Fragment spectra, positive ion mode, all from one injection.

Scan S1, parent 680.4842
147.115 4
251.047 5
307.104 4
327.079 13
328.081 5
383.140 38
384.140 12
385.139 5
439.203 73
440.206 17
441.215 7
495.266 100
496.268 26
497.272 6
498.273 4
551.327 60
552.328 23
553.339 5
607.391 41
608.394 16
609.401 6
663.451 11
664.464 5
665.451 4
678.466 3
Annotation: Ion formula C42H67NO4P+; adduct and structure open. Class: Organic phosphoric acids and derivatives. Elutes at 490 s.
Assigned peaks: 147.115 C11H15+ | 383.140 C22H24O4P+ | 439.203 C26H32O4P+ | 441.215 C26H34O4P+ | 495.266 C30H40O4P+ | 551.327 C34H48O4P+ | 553.339 C34H50O4P+ | 607.391 C38H56O4P+ (loss of C4H11N) | 609.401 C38H58O4P+ (loss of C4H9N) | 663.451 C42H64O4P+ (loss of NH3)

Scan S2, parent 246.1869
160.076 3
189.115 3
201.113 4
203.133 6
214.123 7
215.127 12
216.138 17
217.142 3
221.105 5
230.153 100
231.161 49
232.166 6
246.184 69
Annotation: Likely formula C16H23NO ([M+H]+, ion C16H24NO+). Elutes at 389 s.
Assigned peaks: 216.138 C14H18NO+ (loss of C2H6) | 230.153 C15H20NO+ (loss of CH4) | 246.184 C16H24NO+ (precursor)
Ranked candidates for C16H23NO [M+H]+: 5,7-ditert-butyl-2-methyl-1,3-benzoxazole, Cc1nc2cc(C(C)(C)C)cc(C(C)(C)C)c2o1 (0.33) | 6,8-ditert-butyl-2H-pyrano[2,3-c]pyridine, CC(C)(C)c1cc2c(c(C(C)(C)C)n1)OCC=C2 (0.04) | not listed (0.63)

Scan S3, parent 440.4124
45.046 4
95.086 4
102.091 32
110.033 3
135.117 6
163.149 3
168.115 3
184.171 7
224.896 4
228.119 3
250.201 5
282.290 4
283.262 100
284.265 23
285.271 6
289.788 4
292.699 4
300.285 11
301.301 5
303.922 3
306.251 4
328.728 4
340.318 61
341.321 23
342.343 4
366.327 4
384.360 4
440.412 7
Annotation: Likely formula C27H53NO3 ([M+H]+, ion C27H54NO3+). Class: Fatty Acyls. Elutes at 359 s.
Assigned peaks: 102.091 C5H12NO+ | 135.117 C10H15+ | 184.171 C11H22NO+ | 283.262 C18H35O2+ | 340.318 C21H42NO2+ | 440.412 C27H54NO3+ (precursor)
Ranked candidates for C27H53NO3 [M+H]+: CCCCCCCCCCCCCCCC(=O)OCCN1C(C)(C)CC(O)CC1(C)C (in silico) (0.21) | not listed (0.79)

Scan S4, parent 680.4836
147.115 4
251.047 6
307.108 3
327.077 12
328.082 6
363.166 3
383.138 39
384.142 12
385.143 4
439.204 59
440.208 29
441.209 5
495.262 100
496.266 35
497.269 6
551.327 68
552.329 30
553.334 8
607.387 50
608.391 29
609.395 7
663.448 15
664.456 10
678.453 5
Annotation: Ion formula C42H67NO4P+; adduct and structure open. Class: Organic phosphoric acids and derivatives. Elutes at 489 s.
Assigned peaks: 383.138 C22H24O4P+ | 439.204 C26H32O4P+ | 495.262 C30H40O4P+ | 551.327 C34H48O4P+ | 607.387 C38H56O4P+ (loss of C4H11N) | 608.391 C37H55NO4P+ (loss of C5H12) | 663.448 C42H64O4P+ (loss of NH3)

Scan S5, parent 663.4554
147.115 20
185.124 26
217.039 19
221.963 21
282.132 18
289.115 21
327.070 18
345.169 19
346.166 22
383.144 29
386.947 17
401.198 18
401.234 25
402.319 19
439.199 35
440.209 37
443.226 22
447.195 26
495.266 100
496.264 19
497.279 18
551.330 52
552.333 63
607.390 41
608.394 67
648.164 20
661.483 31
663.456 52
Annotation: Ion formula C42H64O4P+; adduct and structure open. Elutes at 437 s.
Assigned peaks: 147.115 C11H15+ | 383.144 C22H24O4P+ | 439.199 C26H32O4P+ | 495.266 C30H40O4P+ | 497.279 C30H42O4P+ | 551.330 C34H48O4P+ | 607.390 C38H56O4P+ (loss of C4H8) | 663.456 C42H64O4P+ (precursor)
Ranked candidates for C42H63O4P [M+H]+: Tris(2,4-di-tert-butylphenyl)phosphate, CC(C)(C)c1ccc(OP(=O)(Oc2ccc(C(C)(C)C)cc2C(C)(C)C)Oc2ccc(C(C)(C)C)cc2C(C)(C)C)c(C(C)(C)C)c1 (0.21) | tris(2,6-ditert-butylphenyl) phosphate, CC(C)(C)c1cccc(C(C)(C)C)c1OP(=O)(Oc1c(C(C)(C)C)cccc1C(C)(C)C)Oc1c(C(C)(C)C)cccc1C(C)(C)C (0.05) | CC(C)(C)c1cc(OP(=O)(Oc2ccc(C(C)(C)C)cc2C(C)(C)C)Oc2ccc(C(C)(C)C)cc2C(C)(C)C)cc(C(C)(C)C)c1 (0.03) | not listed (0.71)

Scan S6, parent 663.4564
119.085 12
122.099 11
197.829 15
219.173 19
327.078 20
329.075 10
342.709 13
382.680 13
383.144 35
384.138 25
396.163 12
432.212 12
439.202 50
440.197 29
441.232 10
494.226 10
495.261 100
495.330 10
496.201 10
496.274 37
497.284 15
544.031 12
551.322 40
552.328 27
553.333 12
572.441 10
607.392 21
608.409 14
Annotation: Ion formula C42H64O4P+; adduct and structure open. Elutes at 468 s.
Assigned peaks: 119.085 C9H11+ | 219.173 C15H23O+ | 439.202 C26H32O4P+ | 495.261 C30H40O4P+ | 497.284 C30H42O4P+ | 551.322 C34H48O4P+ | 607.392 C38H56O4P+ (loss of C4H8)
Ranked candidates for C42H63O4P [M+H]+: Tris(2,4-di-tert-butylphenyl)phosphate, CC(C)(C)c1ccc(OP(=O)(Oc2ccc(C(C)(C)C)cc2C(C)(C)C)Oc2ccc(C(C)(C)C)cc2C(C)(C)C)c(C(C)(C)C)c1 (0.21) | tris(2,6-ditert-butylphenyl) phosphate, CC(C)(C)c1cccc(C(C)(C)C)c1OP(=O)(Oc1c(C(C)(C)C)cccc1C(C)(C)C)Oc1c(C(C)(C)C)cccc1C(C)(C)C (0.05) | tris(2,5-ditert-butylphenyl) phosphate, CC(C)(C)c1ccc(C(C)(C)C)c(OP(=O)(Oc2cc(C(C)(C)C)ccc2C(C)(C)C)Oc2cc(C(C)(C)C)ccc2C(C)(C)C)c1 (0.03) | not listed (0.71)

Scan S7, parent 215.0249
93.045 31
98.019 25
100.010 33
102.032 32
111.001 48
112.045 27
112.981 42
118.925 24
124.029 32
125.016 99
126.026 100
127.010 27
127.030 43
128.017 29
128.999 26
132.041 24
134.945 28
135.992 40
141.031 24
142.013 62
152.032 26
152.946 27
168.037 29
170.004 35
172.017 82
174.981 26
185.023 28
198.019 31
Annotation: [M+H]+ of C6H6N4O3S: Niridazole, O=C1NCCN1c1ncc([N+](=O)[O-])s1. Elutes at 209 s.
Assigned peaks: 93.045 C5H5N2+ | 111.001 C4H3N2S+ | 112.981 C3HN2OS+ | 125.016 C5H5N2S+ (loss of CH2N2O3) | 128.017 C5H6NOS+ (loss of CHN3O2) | 141.031 C5H5N2O3+ (loss of CH2N2S) | 172.017 C5H6N3O2S+ (loss of HNCO)
Ranked candidates for C6H6N4O3S [M+H]+: Niridazole, O=C1NCCN1c1ncc([N+](=O)[O-])s1 (1.00) | not listed (0.00)

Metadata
MS platform: maXis
Preparation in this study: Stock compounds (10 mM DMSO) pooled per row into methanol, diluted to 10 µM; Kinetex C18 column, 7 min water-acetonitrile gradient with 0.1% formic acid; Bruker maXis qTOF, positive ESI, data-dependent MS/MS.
Run type: standard
Dose: 10 µM
Extract: methanol
Title: NIH Pharmacologically Active Library
